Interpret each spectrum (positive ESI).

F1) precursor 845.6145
(86.0966, 4)
(115.0755, 6) C6H11O2+
(159.1172, 6) C12H15+
(199.1484, 6) C15H19+
(209.1330, 5) C16H17+
(213.1640, 8) C16H21+
(227.1435, 8) C16H19O+
(227.1790, 5) C17H23+
(319.2423, 10) C24H31+
(337.2530, 14) C24H33O+
(369.2794, 100) C25H37O2+
(370.2826, 9)
(387.2899, 35) C25H39O3+
Annotation: The ion is C50H85O10+. Likely class: Steroids and steroid derivatives. (p = 0.97). Eluted at 5.7 min.
Chance of each structure for C25H42O5 [2M+H]+: Cholic Acid, Methyl Ester, COC(=O)CCC(C)C1CCC2C3C(O)CC4CC(O)CCC4(C)C3CC(O)C12C: 0.30; COC(=O)CCC(C)C1CC(O)C2C3C(O)CC4CC(O)CCC4(C)C3CCC12C: 0.03; not listed: 0.67

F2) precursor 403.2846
(93.0700, 14) C7H9+
(95.0858, 21) C7H11+
(145.1018, 14) C11H13+
(157.1016, 12) C12H13+
(175.1124, 12) C12H15O+
(183.1171, 14) C14H15+
(197.1321, 14) C15H17+
(199.1485, 21) C15H19+
(209.1333, 24) C16H17+
(211.1483, 12) C16H19+
(225.1640, 18) C17H21+
(227.1437, 30) C16H19O+
(235.1487, 34)
(253.1592, 27)
(259.1688, 13) C17H23O2+
(317.2267, 48) C24H29+ (CH10O4 lost)
(335.2375, 100) C24H31O+ (CH8O3 lost)
(353.2484, 52) C24H33O2+ (CH6O2 lost)
(367.2635, 35) C25H35O2+ (2 H2O lost)
(371.2586, 19) C24H35O3+ (CH4O lost)
(385.2744, 16) C25H37O3+ (H2O lost)
(403.2859, 24) C25H39O4+ precursor
Annotation: The ion is C25H39O4+. Likely class: Steroids and steroid derivatives. (p = 0.99). Eluted at 5.3 min.

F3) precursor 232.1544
(69.0703, 4) C5H9+
(72.0811, 50) C4H10N+
(74.0603, 8) C3H8NO+
(85.0286, 35) C4H5O2+
(86.0966, 100) C5H12N+
(87.0998, 9)
(132.1021, 5) C6H14NO2+
(173.0811, 5) C8H13O4+ (C3H9N lost)
(232.1546, 10) C11H22NO4+ precursor
Annotation: The ion is C11H22NO4+. (p = 1.00). Eluted at 0.7 min.

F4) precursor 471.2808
(70.0656, 97) C4H8N+
(72.0812, 24) C4H10N+
(84.0447, 11) C4H6NO+
(84.0810, 41) C5H10N+
(86.0967, 100) C5H12N+
(87.0555, 15) C3H7N2O+
(88.0395, 6) C3H6NO2+
(102.0552, 6) C4H8NO2+
(110.0715, 22) C5H8N3+
(116.0707, 7) C5H10NO2+
(120.0808, 6) C8H10N+
(129.1024, 33)
(130.0502, 7) C5H8NO3+
(147.0767, 17) C5H11N2O3+
(156.0770, 20) C6H10N3O2+
(183.1494, 7) C10H19N2O+
(185.1649, 7) C10H21N2O+
(187.1085, 6) C8H15N2O3+
(199.1807, 15) C11H23N2O+
(227.1767, 6) C12H23N2O2+
(245.1137, 64) C10H17N2O5+
(246.1453, 6) C10H20N3O4+
Annotation: C22H39N4O7+; most likely C22H38N4O7 as [M+H]+. No structure assigned. (p = 0.94). Eluted at 2.4 min.

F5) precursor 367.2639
(83.0857, 13) C6H11+
(95.0858, 17) C7H11+
(115.0756, 16) C6H11O2+
(143.0857, 26) C11H11+
(157.1016, 17) C12H13+
(169.1013, 15) C13H13+
(183.1168, 16) C14H15+
(197.1321, 12) C15H17+
(199.1483, 15) C15H19+
(209.1330, 20) C16H17+
(225.1639, 28) C17H21+
(227.1436, 20) C16H19O+
(235.1485, 99) C18H19+
(249.1649, 14) C19H21+
(253.1590, 100) C18H21O+
(267.1750, 13) C19H23O+
(285.1850, 30) C19H25O2+ (C6H10 lost)
(299.2009, 12) C20H27O2+ (C5H8 lost)
(311.2008, 22) C21H27O2+ (C4H8 lost)
(317.2267, 58) C24H29+ (CH6O2 lost)
(335.2371, 79) C24H31O+ (CH4O lost)
(367.2651, 60) C25H35O2+ precursor
Annotation: The ion is C25H35O2+. Likely class: Steroids and steroid derivatives. (p = 0.92) Co-elutes with F2, which gives this ion as a fragment: possibly formed in the source. Eluted at 5.3 min.

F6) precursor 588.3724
(60.0813, 18) C3H10N+
(70.0655, 19) C4H8N+
(72.0811, 45) C4H10N+
(84.0810, 47) C5H10N+
(86.0966, 12) C5H12N+
(87.0555, 5) C3H7N2O+
(97.0286, 13) C5H5O2+
(112.0507, 14) C4H6N3O+
(127.0862, 6) C6H11N2O+
(129.1024, 25)
(130.0864, 32) C6H12NO2+
(136.0620, 17) C5H6N5+
(141.1025, 11) C7H13N2O+
(159.1131, 13) C7H15N2O2+
(169.0974, 10) C8H13N2O2+
(186.1240, 32) C8H16N3O2+
(187.1081, 11) C8H15N2O3+
(189.1602, 20) C9H21N2O2+
(197.0925, 5) C9H13N2O3+
(214.1188, 21) C9H16N3O3+
(283.1409, 7) C12H19N4O4+
(588.3737, 100) C26H50N7O8+ precursor
Annotation: The ion is C26H50N7O8+. This ion alone may not settle the call. (p = 0.91). Eluted at 0.4 min.

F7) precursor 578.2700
(70.0655, 37) C4H8N+
(72.0811, 21) C4H10N+
(74.0604, 8) C3H8NO+
(84.0445, 7) C4H6NO+
(84.0811, 12) C5H10N+
(86.0966, 100) C5H12N+
(101.0711, 9) C4H9N2O+
(102.0551, 26) C4H8NO2+
(110.0715, 21) C5H8N3+
(129.1023, 26)
(140.0709, 11) C7H10NO2+
(148.0602, 9) C5H10NO4+
(159.0771, 8) C6H11N2O3+
(168.0657, 6) C8H10NO3+
(173.1287, 12) C8H17N2O2+
(185.0928, 19) C8H13N2O3+
(201.1235, 23) C9H17N2O3+
(203.1030, 57) C8H15N2O4+
(231.0982, 91) C9H15N2O5+
(235.0928, 25) C8H15N2O6+
(344.1841, 11) C17H28O7+•
(447.0965, 6)
Annotation: C23H40N5O12+; most likely C23H39N5O12 as [M+H]+. No structure assigned. Likely class: Carboxylic acids and derivatives. (p = 0.95). Eluted at 0.7 min.

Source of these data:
Organism: Mus musculus
MS platform: Q Exactive
Study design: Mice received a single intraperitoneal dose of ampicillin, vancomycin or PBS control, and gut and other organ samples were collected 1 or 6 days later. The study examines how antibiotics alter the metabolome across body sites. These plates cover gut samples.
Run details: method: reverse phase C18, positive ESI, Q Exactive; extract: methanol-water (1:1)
Title: ABX 3D Mouse Plates 1-16
Repository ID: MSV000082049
